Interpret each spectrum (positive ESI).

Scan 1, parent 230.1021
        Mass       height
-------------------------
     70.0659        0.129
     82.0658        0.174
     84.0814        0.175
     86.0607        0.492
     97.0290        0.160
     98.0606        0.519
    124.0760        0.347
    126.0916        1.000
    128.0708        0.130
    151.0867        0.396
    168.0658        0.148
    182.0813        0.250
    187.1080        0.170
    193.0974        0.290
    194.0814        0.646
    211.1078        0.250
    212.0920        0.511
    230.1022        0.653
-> The ion is C10H16NO5+. Retention 1.7 min.
Assigned peaks: 230.1022 = C10H16NO5+ precursor; 212.0920 = C10H14NO4+; 194.0814 = C10H12NO3+; 182.0813 = C9H12NO3+; 168.0658 = C8H10NO3+; 128.0708 = C6H10NO2+; 126.0916 = C7H12NO+; 124.0760 = C7H10NO+; 98.0606 = C5H8NO+; 97.0290 = C5H5O2+; 86.0607 = C4H8NO+; 84.0814 = C5H10N+; 82.0658 = C5H8N+; 70.0659 = C4H8N+

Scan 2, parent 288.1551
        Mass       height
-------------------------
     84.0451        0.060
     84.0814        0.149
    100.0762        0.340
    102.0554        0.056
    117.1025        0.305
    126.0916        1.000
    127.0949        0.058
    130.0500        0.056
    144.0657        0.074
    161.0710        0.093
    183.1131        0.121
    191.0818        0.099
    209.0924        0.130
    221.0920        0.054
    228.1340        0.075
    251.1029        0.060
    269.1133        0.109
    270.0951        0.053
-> C12H22N3O5+; most likely C12H21N3O5 as [M+H]+. No structure assigned. Retention 1.7 min.
Assigned peaks: 221.0920 = C11H13N2O3+; 209.0924 = C10H13N2O3+; 191.0818 = C10H11N2O2+; 183.1131 = C9H15N2O2+; 161.0710 = C9H9N2O+; 144.0657 = C6H10NO3+; 130.0500 = C5H8NO3+; 126.0916 = C7H12NO+; 117.1025 = C5H13N2O+; 102.0554 = C4H8NO2+; 100.0762 = C5H10NO+; 84.0814 = C5H10N+; 84.0451 = C4H6NO+

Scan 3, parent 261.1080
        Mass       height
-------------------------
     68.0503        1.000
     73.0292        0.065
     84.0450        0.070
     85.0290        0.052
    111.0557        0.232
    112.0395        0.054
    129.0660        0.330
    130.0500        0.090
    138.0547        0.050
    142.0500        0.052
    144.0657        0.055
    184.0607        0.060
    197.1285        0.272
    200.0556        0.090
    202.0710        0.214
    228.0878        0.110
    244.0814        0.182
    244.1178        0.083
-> C10H17N2O6+; most likely C10H16N2O6 as [M+H]+. No structure assigned. Retention 1.8 min.
Assigned peaks: 244.0814 = C10H14NO6+; 202.0710 = C8H12NO5+; 200.0556 = C8H10NO5+; 184.0607 = C8H10NO4+; 144.0657 = C6H10NO3+; 142.0500 = C6H8NO3+; 138.0547 = C7H8NO2+; 130.0500 = C5H8NO3+; 129.0660 = C5H9N2O2+; 112.0395 = C5H6NO2+; 111.0557 = C5H7N2O+; 85.0290 = C4H5O2+; 84.0450 = C4H6NO+; 73.0292 = C3H5O2+; 68.0503 = C4H6N+
Possible structures for C10H16N2O6 [M+H]+ (probability): O=C1NCC(O)C=CN1C1OC(CO)C(O)C1O 13%; O=C1NC(CO)C=CN1C1OC(CO)C(O)C1O 8%; CC1=CN(C2OC(CO)C(O)C2O)C(=O)NC1O (in silico) 5%; other 74%

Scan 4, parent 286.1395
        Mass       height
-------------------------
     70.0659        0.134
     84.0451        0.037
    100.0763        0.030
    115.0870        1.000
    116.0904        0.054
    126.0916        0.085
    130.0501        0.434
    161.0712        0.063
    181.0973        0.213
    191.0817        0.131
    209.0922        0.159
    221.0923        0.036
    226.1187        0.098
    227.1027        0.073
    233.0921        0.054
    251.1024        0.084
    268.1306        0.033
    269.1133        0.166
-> C12H20N3O5+; most likely C12H19N3O5 as [M+H]+. No structure assigned. Class: Carboxylic acids and derivatives. Retention 1.8 min.
Assigned peaks: 269.1133 = C12H17N2O5+; 233.0921 = C12H13N2O3+; 227.1027 = C10H15N2O4+; 226.1187 = C10H16N3O3+; 209.0922 = C10H13N2O3+; 191.0817 = C10H11N2O2+; 181.0973 = C9H13N2O2+; 161.0712 = C9H9N2O+; 130.0501 = C5H8NO3+; 126.0916 = C7H12NO+; 115.0870 = C5H11N2O+; 70.0659 = C4H8N+
Possible structures for C12H19N3O5 [M+H]+ (probability): CC(=O)NC(CCC(=O)NC1CCCNC1=O)C(=O)O (in silico) 16%; other 84%

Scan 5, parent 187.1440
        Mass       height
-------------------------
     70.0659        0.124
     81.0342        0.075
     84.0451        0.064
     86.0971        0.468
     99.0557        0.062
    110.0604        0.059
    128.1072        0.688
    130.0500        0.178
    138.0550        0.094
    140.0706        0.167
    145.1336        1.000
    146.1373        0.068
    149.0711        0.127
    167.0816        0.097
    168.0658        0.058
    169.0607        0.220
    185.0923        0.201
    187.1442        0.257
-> C9H19N2O2+; most likely C9H18N2O2 as [M+H]+. No structure assigned. Retention 1.7 min.
Assigned peaks: 187.1442 = C9H19N2O2+ precursor; 145.1336 = C7H17N2O+; 128.1072 = C7H14NO+; 110.0604 = C6H8NO+; 99.0557 = C4H7N2O+; 86.0971 = C5H12N+; 84.0451 = C4H6NO+; 81.0342 = C5H5O+; 70.0659 = C4H8N+
Possible structures for C9H18N2O2 [M+H]+ (probability): N-(5-acetamidopentyl)acetamide, CC(=O)NCCCCCNC(C)=O 43%; other 57%

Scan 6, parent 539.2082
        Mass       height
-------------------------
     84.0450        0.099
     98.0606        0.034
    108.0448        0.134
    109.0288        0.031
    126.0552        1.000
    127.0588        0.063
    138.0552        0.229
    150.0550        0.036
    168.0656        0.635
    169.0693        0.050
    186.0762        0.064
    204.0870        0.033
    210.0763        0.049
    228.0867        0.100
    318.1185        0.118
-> C21H35N2O14+; most likely C21H34N2O14 as [M+H]+. No structure assigned. Class: Organooxygen compounds. Retention 1.6 min.
Assigned peaks: 318.1185 = C13H20NO8+; 228.0867 = C10H14NO5+; 210.0763 = C10H12NO4+; 186.0762 = C8H12NO4+; 168.0656 = C8H10NO3+; 138.0552 = C7H8NO2+; 126.0552 = C6H8NO2+; 108.0448 = C6H6NO+; 84.0450 = C4H6NO+
Possible structures for C21H34N2O14 [M+H]+ (probability): (DAG)(NAM)-None, CC(=O)NC1C(OC2C(CO)OC(O)C(NC(C)=O)C2OC(C)C(=O)O)OC(COC(C)=O)C(O)C1O 12%; CC(=O)NC1C(O)OC(CO)C(OC2OC(COC(C)=O)C(O)C(OC(C)C(=O)O)C2NC(C)=O)C1O (in silico) 8%; (NAG)(DAM)-None, CC(=O)NC1C(OC2C(COC(C)=O)OC(O)C(NC(C)=O)C2OC(C)C(=O)O)OC(CO)C(O)C1O 5%; other 75%

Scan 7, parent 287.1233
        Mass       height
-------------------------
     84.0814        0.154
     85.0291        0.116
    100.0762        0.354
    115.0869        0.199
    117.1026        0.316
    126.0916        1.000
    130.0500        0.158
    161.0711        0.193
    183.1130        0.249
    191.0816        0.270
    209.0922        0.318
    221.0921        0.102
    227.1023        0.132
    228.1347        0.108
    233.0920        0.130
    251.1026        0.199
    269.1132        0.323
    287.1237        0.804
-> Best ion formula, uncertain: C12H19N2O6+. Retention 1.7 min.
Assigned peaks: 287.1237 = C12H19N2O6+ precursor; 269.1132 = C12H17N2O5+; 251.1026 = C12H15N2O4+; 233.0920 = C12H13N2O3+; 221.0921 = C11H13N2O3+; 209.0922 = C10H13N2O3+; 191.0816 = C10H11N2O2+; 183.1130 = C9H15N2O2+; 161.0711 = C9H9N2O+; 130.0500 = C5H8NO3+; 126.0916 = C7H12NO+; 117.1026 = C5H13N2O+; 115.0869 = C5H11N2O+; 100.0762 = C5H10NO+; 85.0291 = C4H5O2+; 84.0814 = C5H10N+

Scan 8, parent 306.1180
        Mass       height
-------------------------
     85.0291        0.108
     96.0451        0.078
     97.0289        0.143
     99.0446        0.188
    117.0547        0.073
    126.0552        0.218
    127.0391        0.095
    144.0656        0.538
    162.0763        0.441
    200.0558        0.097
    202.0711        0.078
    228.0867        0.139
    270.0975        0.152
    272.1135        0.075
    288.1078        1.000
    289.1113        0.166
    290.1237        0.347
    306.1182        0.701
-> The ion is C12H20NO8+. Retention 1.9 min.
Assigned peaks: 306.1182 = C12H20NO8+ precursor; 288.1078 = C12H18NO7+; 270.0975 = C12H16NO6+; 228.0867 = C10H14NO5+; 202.0711 = C8H12NO5+; 200.0558 = C8H10NO5+; 162.0763 = C6H12NO4+; 144.0656 = C6H10NO3+; 127.0391 = C6H7O3+; 126.0552 = C6H8NO2+; 117.0547 = C5H9O3+; 99.0446 = C5H7O2+; 97.0289 = C5H5O2+; 96.0451 = C5H6NO+; 85.0291 = C4H5O2+

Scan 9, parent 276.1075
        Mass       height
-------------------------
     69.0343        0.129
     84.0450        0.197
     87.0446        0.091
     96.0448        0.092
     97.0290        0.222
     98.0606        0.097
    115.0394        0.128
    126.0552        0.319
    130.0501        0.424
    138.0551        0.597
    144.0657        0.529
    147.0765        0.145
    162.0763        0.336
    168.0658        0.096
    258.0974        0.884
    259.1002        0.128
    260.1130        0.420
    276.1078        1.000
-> Best ion formula, uncertain: C11H18NO7+. Retention 1.8 min.
Assigned peaks: 276.1078 = C11H18NO7+ precursor; 258.0974 = C11H16NO6+; 168.0658 = C8H10NO3+; 162.0763 = C6H12NO4+; 144.0657 = C6H10NO3+; 138.0551 = C7H8NO2+; 130.0501 = C5H8NO3+; 126.0552 = C6H8NO2+; 115.0394 = C5H7O3+; 98.0606 = C5H8NO+; 97.0290 = C5H5O2+; 96.0448 = C5H6NO+; 87.0446 = C4H7O2+; 84.0450 = C4H6NO+; 69.0343 = C4H5O+

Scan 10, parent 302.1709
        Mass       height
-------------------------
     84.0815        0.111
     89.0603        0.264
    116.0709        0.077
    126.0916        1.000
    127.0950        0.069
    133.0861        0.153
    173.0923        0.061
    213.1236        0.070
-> C13H24N3O5+; most likely C13H23N3O5 as [M+H]+. No structure assigned. Class: Carboxylic acids and derivatives. Retention 1.5 min.
Assigned peaks: 213.1236 = C10H17N2O3+; 173.0923 = C7H13N2O3+; 133.0861 = C6H13O3+; 126.0916 = C7H12NO+; 116.0709 = C5H10NO2+; 89.0603 = C4H9O2+; 84.0815 = C5H10N+

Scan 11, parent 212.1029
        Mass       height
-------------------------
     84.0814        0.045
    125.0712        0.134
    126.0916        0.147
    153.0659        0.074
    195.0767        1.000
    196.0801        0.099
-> C9H14N3O3+; most likely C9H13N3O3 as [M+H]+. No structure assigned. Retention 1.6 min.
Assigned peaks: 195.0767 = C9H11N2O3+; 153.0659 = C7H9N2O2+; 126.0916 = C7H12NO+; 125.0712 = C6H9N2O+; 84.0814 = C5H10N+
Possible structures for C9H13N3O3 [M+H]+ (probability): NC(=O)CC1NC(=O)C2CCCN2C1=O (in silico) 21%; other 79%

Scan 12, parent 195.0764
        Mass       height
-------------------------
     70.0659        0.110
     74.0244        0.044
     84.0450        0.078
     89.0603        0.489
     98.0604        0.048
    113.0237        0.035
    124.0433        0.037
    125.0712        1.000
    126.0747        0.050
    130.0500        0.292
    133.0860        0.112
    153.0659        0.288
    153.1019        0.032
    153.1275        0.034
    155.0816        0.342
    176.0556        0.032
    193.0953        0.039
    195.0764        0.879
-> The ion is C9H11N2O3+. Retention 1.6 min.
Assigned peaks: 195.0764 = C9H11N2O3+ precursor; 153.0659 = C7H9N2O2+; 130.0500 = C5H8NO3+; 125.0712 = C6H9N2O+; 98.0604 = C5H8NO+; 84.0450 = C4H6NO+; 74.0244 = C2H4NO2+; 70.0659 = C4H8N+

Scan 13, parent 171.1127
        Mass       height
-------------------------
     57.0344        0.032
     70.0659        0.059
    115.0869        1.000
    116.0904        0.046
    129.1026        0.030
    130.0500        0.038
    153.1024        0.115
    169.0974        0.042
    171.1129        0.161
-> The ion is C8H15N2O2+. Retention 1.6 min.
Assigned peaks: 171.1129 = C8H15N2O2+ precursor; 153.1024 = C8H13N2O+; 115.0869 = C5H11N2O+; 70.0659 = C4H8N+

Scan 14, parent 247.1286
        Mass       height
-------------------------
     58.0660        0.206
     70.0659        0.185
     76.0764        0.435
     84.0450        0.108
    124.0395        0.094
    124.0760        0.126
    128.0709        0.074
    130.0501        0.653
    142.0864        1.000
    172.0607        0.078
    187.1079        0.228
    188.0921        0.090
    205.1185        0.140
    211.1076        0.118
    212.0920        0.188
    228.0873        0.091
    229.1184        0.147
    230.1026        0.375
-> C10H19N2O5+; most likely C10H18N2O5 as [M+H]+. No structure assigned. Class: Carboxylic acids and derivatives. Retention 1.7 min.
Assigned peaks: 230.1026 = C10H16NO5+; 229.1184 = C10H17N2O4+; 212.0920 = C10H14NO4+; 211.1076 = C10H15N2O3+; 205.1185 = C8H17N2O4+; 188.0921 = C8H14NO4+; 187.1079 = C8H15N2O3+; 172.0607 = C7H10NO4+; 142.0864 = C7H12NO2+; 130.0501 = C5H8NO3+; 128.0709 = C6H10NO2+; 124.0760 = C7H10NO+; 124.0395 = C6H6NO2+; 84.0450 = C4H6NO+; 76.0764 = C3H10NO+; 70.0659 = C4H8N+; 58.0660 = C3H8N+

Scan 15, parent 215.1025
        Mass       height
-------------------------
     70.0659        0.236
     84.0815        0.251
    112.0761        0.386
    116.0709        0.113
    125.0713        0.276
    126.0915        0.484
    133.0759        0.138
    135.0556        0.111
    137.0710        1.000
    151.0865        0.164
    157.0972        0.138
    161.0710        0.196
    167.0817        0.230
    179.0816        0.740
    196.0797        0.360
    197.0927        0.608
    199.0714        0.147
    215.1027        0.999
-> C9H15N2O4+; most likely C9H14N2O4 as [M+H]+. No structure assigned. Retention 1.6 min.
Assigned peaks: 215.1027 = C9H15N2O4+ precursor; 199.0714 = C8H11N2O4+; 197.0927 = C9H13N2O3+; 179.0816 = C9H11N2O2+; 167.0817 = C8H11N2O2+; 161.0710 = C9H9N2O+; 157.0972 = C7H13N2O2+; 151.0865 = C8H11N2O+; 137.0710 = C7H9N2O+; 135.0556 = C7H7N2O+; 133.0759 = C8H9N2+; 126.0915 = C7H12NO+; 125.0713 = C6H9N2O+; 116.0709 = C5H10NO2+; 112.0761 = C6H10NO+; 84.0815 = C5H10N+; 70.0659 = C4H8N+

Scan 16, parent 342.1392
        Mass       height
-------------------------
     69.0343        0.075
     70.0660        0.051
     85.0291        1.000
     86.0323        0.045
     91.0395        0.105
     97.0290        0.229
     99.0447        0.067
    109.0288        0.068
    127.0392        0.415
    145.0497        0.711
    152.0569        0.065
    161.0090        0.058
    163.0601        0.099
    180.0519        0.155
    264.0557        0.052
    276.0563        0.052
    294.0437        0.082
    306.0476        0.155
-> C12H24NO10+; most likely C12H20O10 as [M+NH4]+. No structure assigned. Retention 1.6 min.
Assigned peaks: 163.0601 = C6H11O5+; 161.0090 = C5H5O6+; 145.0497 = C6H9O4+; 127.0392 = C6H7O3+; 109.0288 = C6H5O2+; 99.0447 = C5H7O2+; 97.0290 = C5H5O2+; 91.0395 = C3H7O3+; 85.0291 = C4H5O2+; 69.0343 = C4H5O+
Possible structures for C12H20O10 [M+NH4]+ (probability): bis-fructose 2',1:2,1'-dianhydride, OCC1OC2(COC3(CO2)OC(CO)C(O)C3O)C(O)C1O 11%; OCC1OC(O)C(O)C(O)C1OC1OC2COC(C2O)C1O 10%; OCC1OC2OCC3(OCC(O)C(O)C3O)OC2C(O)C1O 10%; OCC1OC2OC3C(OC(CO)C(O)C3O)OC2C(O)C1O 10%; OCC1OC2OCC3(OC(CO)C(O)C3O)OC2C(O)C1O 9%; other 50%

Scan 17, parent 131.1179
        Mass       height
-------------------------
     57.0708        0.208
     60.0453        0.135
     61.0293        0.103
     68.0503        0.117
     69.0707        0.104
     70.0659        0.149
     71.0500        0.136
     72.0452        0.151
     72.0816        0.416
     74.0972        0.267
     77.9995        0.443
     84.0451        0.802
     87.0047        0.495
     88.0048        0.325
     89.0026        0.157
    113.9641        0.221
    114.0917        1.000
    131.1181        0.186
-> The ion is C6H15N2O+. Possibly formed in the source. Retention 1.8 min.
Assigned peaks: 131.1181 = C6H15N2O+ precursor; 114.0917 = C6H12NO+; 74.0972 = C4H12N+; 72.0816 = C4H10N+; 72.0452 = C3H6NO+; 71.0500 = C4H7O+; 70.0659 = C4H8N+; 69.0707 = C5H9+; 68.0503 = C4H6N+; 60.0453 = C2H6NO+; 57.0708 = C4H9+

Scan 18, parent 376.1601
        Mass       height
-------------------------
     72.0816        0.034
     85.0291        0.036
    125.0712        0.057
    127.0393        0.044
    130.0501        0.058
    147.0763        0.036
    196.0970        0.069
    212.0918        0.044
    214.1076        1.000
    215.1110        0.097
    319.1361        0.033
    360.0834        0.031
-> C16H26NO9+; most likely C16H25NO9 as [M+H]+. No structure assigned. Retention 1.5 min.
Assigned peaks: 214.1076 = C10H16NO4+; 212.0918 = C10H14NO4+; 196.0970 = C10H14NO3+; 130.0501 = C5H8NO3+; 127.0393 = C6H7O3+

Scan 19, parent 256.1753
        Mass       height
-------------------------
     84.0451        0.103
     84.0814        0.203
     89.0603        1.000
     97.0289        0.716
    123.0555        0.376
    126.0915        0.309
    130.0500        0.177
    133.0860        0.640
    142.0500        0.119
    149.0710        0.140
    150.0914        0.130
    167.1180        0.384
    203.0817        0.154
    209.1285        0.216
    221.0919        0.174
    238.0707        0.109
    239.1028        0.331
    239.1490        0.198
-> The ion is C10H26NO6+. Another ion of the same compound would help confirm this. Retention 1.5 min.
Assigned peaks: 239.1490 = C10H23O6+; 133.0860 = C6H13O3+; 97.0289 = C5H5O2+; 89.0603 = C4H9O2+

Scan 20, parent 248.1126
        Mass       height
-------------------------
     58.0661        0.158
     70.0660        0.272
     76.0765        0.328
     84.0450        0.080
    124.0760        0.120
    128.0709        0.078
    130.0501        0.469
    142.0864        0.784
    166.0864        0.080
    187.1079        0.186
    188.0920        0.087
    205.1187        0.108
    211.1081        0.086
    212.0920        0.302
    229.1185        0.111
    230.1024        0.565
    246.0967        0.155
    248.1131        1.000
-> C10H18NO6+; most likely C10H17NO6 as [M+H]+. No structure assigned. Retention 1.8 min.
Assigned peaks: 248.1131 = C10H18NO6+ precursor; 230.1024 = C10H16NO5+; 212.0920 = C10H14NO4+; 188.0920 = C8H14NO4+; 166.0864 = C9H12NO2+; 142.0864 = C7H12NO2+; 130.0501 = C5H8NO3+; 128.0709 = C6H10NO2+; 124.0760 = C7H10NO+; 84.0450 = C4H6NO+; 76.0765 = C3H10NO+; 70.0660 = C4H8N+; 58.0661 = C3H8N+

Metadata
Organism: Streptomyces nojiriensis
Instrument: Q Exactive HF
Genome: CP071139
Strain: JCM 3382
Genotype: wild type
Material: culture extract
Data set: LC-MS/MS analaysis of Streptomyces nojiriensis JCM 3382 for secondary metabolite screening
Tags: Streptomyces nojiriensis JCM 3382, antibiotics, nojirimycin, biosynthetic gene cluster, secondary metabolism, comparative genomics
Repository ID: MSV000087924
